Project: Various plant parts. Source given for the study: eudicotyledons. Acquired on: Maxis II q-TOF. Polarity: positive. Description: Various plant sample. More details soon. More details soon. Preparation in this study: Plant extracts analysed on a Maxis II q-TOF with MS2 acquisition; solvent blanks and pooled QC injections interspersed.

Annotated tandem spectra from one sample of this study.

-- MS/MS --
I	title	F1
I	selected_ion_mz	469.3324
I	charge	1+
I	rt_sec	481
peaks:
93.0704 : 33 C7H9+
107.0835 : 33
109.1009 : 73 C8H13+
121.1009 : 47
123.0801 : 94 C8H11O+
135.1177 : 32
159.1153 : 29
173.1286 : 29
175.1118 : 30 C12H15O+
187.1475 : 43 C14H19+
245.1540 : 31 C16H21O2+
247.1712 : 32
280.1548 : 32
347.2573 : 168 C22H35O3+
348.2625 : 34
423.3227 : 29
433.3102 : 68 C30H41O2+ (2 H2O lost)
435.3303 : 53
451.3191 : 355 C30H43O3+ (H2O lost)
452.3266 : 77 C30H44O3+•
453.3307 : 124
469.3302 : 1000 C30H45O4+ precursor
Call: Composition C30H45O4+; not identified further.

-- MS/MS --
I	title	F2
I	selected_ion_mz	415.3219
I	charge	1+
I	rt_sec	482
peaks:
109.1009 : 14 C8H13+
119.0856 : 22 C9H11+
133.1014 : 20
147.1166 : 23
149.1314 : 21
173.1324 : 22 C13H17+
175.1476 : 46
177.1264 : 13 C12H17O+
187.1473 : 15 C14H19+
191.1430 : 24 C13H19O+
193.1581 : 20 C13H21O+
201.1648 : 13 C15H21+
205.1575 : 27 C14H21O+
221.1546 : 19 C14H21O2+
229.1954 : 23 C17H25+
247.2025 : 41
271.1526 : 28
361.2870 : 15 C27H37+ (3 H2O lost)
379.2971 : 72
397.3090 : 305 C27H41O2+ (H2O lost)
398.3115 : 82
415.3206 : 1000 C27H43O3+ precursor
Call: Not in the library, but it fragments like 9-acetyl-17-hydroxy-10,14-dimethyl-20-oxahexacyclo[11.9.0.0<2,10>.0<4,9>.0<14, 19>.0<19,21>]docosane (CC(=O)C12CCCCC1CC1C3CC4OC45CC(O)CCC5(C)C3CCC12C) offset by +28.0313 = +C2H4. So [M+H]+ of C27H42O3. The scaffold is a hypothesis.

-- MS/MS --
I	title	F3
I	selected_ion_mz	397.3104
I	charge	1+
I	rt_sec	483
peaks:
95.0858 : 23 C7H11+
105.0680 : 23
121.1008 : 31
145.1003 : 18 C11H13+
147.1165 : 20
149.1320 : 26
151.1118 : 21 C10H15O+
159.1176 : 27 C12H15+
161.1321 : 37
171.1223 : 22
173.1329 : 43 C13H17+
177.1623 : 18
187.1456 : 29
205.1568 : 22
217.1547 : 27
257.1913 : 21 C18H25O+
333.2759 : 35
334.2791 : 19
361.2859 : 34
379.3009 : 122 C27H39O+ (H2O lost)
380.2961 : 56
397.3102 : 1000 C27H41O2+ precursor
Call: Composition C27H41O2+; not identified further.

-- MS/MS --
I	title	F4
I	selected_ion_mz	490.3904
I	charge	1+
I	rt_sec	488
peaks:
119.0859 : 84 C9H11+
121.1015 : 127
159.0809 : 121 C11H11O+
173.1325 : 81 C13H17+
175.1476 : 80
213.1628 : 85 C16H21+
225.1633 : 100 C17H21+
243.1740 : 86 C17H23O+
255.1717 : 103
285.2211 : 84 C20H29O+
379.2992 : 370 C27H39O+
397.3089 : 327 C27H41O2+ (C3H11NO2 lost)
421.3459 : 301
437.3395 : 227 C30H45O2+ (2 H2O + NH3 lost)
439.3574 : 750
440.3607 : 160
455.3520 : 1000 C30H47O3+ (H2O + NH3 lost)
456.3552 : 207
472.3532 : 79
473.3627 : 465 C30H49O4+ (NH3 lost)
474.3658 : 85
490.3872 : 207 C30H52NO4+ precursor
Call: Ion formula probably C30H52NO4+.

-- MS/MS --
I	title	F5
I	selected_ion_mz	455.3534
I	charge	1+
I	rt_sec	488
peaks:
109.1005 : 39 C8H13+
119.0849 : 24 C9H11+
121.1011 : 51
135.1163 : 32
159.1174 : 31 C12H15+
161.1317 : 31
173.1313 : 29
175.1486 : 39
177.1640 : 36 C13H21+
187.1481 : 43 C14H19+
201.1630 : 32 C15H21+
205.1594 : 25 C14H21O+
225.1638 : 28 C17H21+
311.2392 : 36
379.2989 : 63 C27H39O+ (C3H8O2 lost)
397.3099 : 118 C27H41O2+ (C3H6O lost)
413.3047 : 26 C27H41O3+ (C3H6 lost)
421.3460 : 48
437.3402 : 152 C30H45O2+ (H2O lost)
438.3407 : 36
439.3557 : 92
455.3527 : 1000 C30H47O3+ precursor
Call: Composition C30H47O3+; not identified further.

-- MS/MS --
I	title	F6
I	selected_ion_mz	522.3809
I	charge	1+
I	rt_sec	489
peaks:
107.0857 : 494 C8H11+
109.1007 : 272 C8H13+
121.1018 : 349
133.1026 : 187
135.1167 : 183
151.1118 : 420 C10H15O+
161.1326 : 193
169.1226 : 638 C10H17O2+
175.1470 : 192
181.0867 : 219 C10H13O3+
195.1385 : 215 C12H19O2+
207.1390 : 209 C13H19O2+
245.2266 : 190 C18H29+
273.2204 : 212 C19H29O+
291.2301 : 380
317.2462 : 630 C21H33O2+
319.2260 : 1000 C20H31O3+
455.3547 : 237
469.3315 : 214 C30H45O4+ (2 H2O + NH3 lost)
487.3416 : 820 C30H47O5+ (H2O + NH3 lost)
487.3739 : 726
505.3891 : 661
Call: Ion C30H52NO6+, likely [M+NH4]+ of C30H48O6; structure open.

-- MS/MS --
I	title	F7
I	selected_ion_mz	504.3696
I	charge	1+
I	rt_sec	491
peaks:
107.0849 : 92 C8H11+
109.1011 : 151 C8H13+
119.0845 : 60 C9H11+
121.1005 : 89
133.1008 : 83
135.1162 : 63
137.0957 : 241 C9H13O+
147.1164 : 61
159.1175 : 72 C12H15+
163.1464 : 57
189.1620 : 60
319.2250 : 107 C20H31O3+
353.2822 : 80 C25H37O+
435.3253 : 191
451.3195 : 158 C30H43O3+ (2 H2O + NH3 lost)
453.3353 : 465
454.3391 : 82
469.3298 : 514 C30H45O4+ (H2O + NH3 lost)
470.3347 : 131
487.3409 : 1000 C30H47O5+ (NH3 lost)
488.3452 : 176
504.3692 : 164 C30H50NO5+ precursor
Call: Composition C30H50NO5+; not identified further.

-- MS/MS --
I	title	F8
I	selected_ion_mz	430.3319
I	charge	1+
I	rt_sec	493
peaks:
95.0843 : 33
107.0823 : 29
119.0874 : 34
161.1308 : 36
173.1309 : 36
175.1515 : 25
177.1269 : 25
187.1477 : 39
207.1761 : 32
215.1420 : 25
377.2841 : 95 C27H37O+ (2 H2O + NH3 lost)
379.2955 : 29
380.3065 : 44
395.2948 : 398 C27H39O2+ (H2O + NH3 lost)
396.2949 : 83
397.2951 : 26
411.3011 : 35
412.2863 : 44
413.3054 : 1000 C27H41O3+ (NH3 lost)
414.3106 : 226
415.3199 : 45
430.3322 : 171 C27H44NO3+ precursor
Call: Ion C27H44NO3+, likely [M+NH4]+ of C27H40O3; structure open.

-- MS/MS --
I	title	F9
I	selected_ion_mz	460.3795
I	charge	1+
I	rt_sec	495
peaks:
109.1008 : 30
129.0903 : 42 C7H13O2+
147.1167 : 33
161.1317 : 29
163.1497 : 48
179.1424 : 31
187.1483 : 33
191.1434 : 64 C13H19O+
191.1800 : 78 C14H23+
205.1583 : 72 C14H21O+
207.1722 : 34
219.1738 : 42 C15H23O+
407.3298 : 104 C29H43O+ (2 H2O + NH3 lost)
425.3413 : 537 C29H45O2+ (H2O + NH3 lost)
426.3420 : 99
441.3368 : 69
441.3674 : 110
442.3391 : 55
442.3712 : 74
443.3518 : 1000 C29H47O3+ (NH3 lost)
444.3534 : 215
460.3792 : 192 C29H50NO3+ precursor
Call: Ion formula probably C29H50NO3+. Another ion of the same compound would help confirm this.

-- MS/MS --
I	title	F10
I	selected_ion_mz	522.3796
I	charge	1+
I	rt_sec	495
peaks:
95.0857 : 186 C7H11+
107.0844 : 315
109.1003 : 178 C8H13+
121.1027 : 106
123.1158 : 114
151.1119 : 256 C10H15O+
161.1335 : 129
163.1480 : 100
169.1214 : 717 C10H17O2+
179.1039 : 177
207.1366 : 150
273.2224 : 151 C19H29O+
291.2331 : 317 C19H31O2+
301.2171 : 113 C20H29O2+
317.2463 : 330 C21H33O2+
319.2275 : 1000 C20H31O3+
320.2279 : 174
337.2365 : 121 C20H33O4+
469.3301 : 358 C30H45O4+ (2 H2O + NH3 lost)
487.3381 : 603
505.3514 : 291 C30H49O6+ (NH3 lost)
522.3760 : 218 C30H52NO6+ precursor
Call: Ion C30H52NO6+, likely [M+NH4]+ of C30H48O6; structure open.

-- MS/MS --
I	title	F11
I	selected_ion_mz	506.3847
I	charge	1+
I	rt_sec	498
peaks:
109.1006 : 142 C8H13+
121.1002 : 94
145.1009 : 90 C11H13+
147.1180 : 98
161.1326 : 73
163.1496 : 94
207.1740 : 73 C14H23O+
304.2605 : 129
443.3512 : 176 C29H47O3+ (CH5NO2 lost)
453.3378 : 416 C30H45O3+ (2 H2O + NH3 lost)
454.3378 : 85
455.3485 : 85
456.3569 : 193
457.3661 : 430
458.3672 : 80
470.3341 : 98
471.3456 : 1000 C30H47O4+ (H2O + NH3 lost)
472.3539 : 183 C30H48O4+•
488.3421 : 94
489.3573 : 740 C30H49O5+ (NH3 lost)
490.3594 : 100
506.3825 : 681 C30H52NO5+ precursor
Call: Composition C30H52NO5+; not identified further.

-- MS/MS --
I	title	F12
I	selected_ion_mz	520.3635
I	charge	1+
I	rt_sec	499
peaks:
95.0853 : 126 C7H11+
123.0807 : 377 C8H11O+
123.1166 : 144
133.1024 : 112
149.0958 : 159 C10H13O+
167.1067 : 343 C10H15O2+
193.1231 : 128 C12H17O2+
207.1368 : 265 C13H19O2+
221.1526 : 228 C14H21O2+
245.2274 : 124 C18H29+
273.2211 : 199 C19H29O+
291.2304 : 353 C19H31O2+
317.2500 : 183
319.2266 : 1000 C20H31O3+
320.2281 : 107
345.2425 : 159 C22H33O3+
361.2365 : 166 C22H33O4+
439.3507 : 109
467.3161 : 259 C30H43O4+ (2 H2O + NH3 lost)
485.3271 : 497 C30H45O5+ (H2O + NH3 lost)
503.3392 : 283 C30H47O6+ (NH3 lost)
520.3582 : 161 C30H50NO6+ precursor
Call: Composition C30H50NO6+; not identified further.
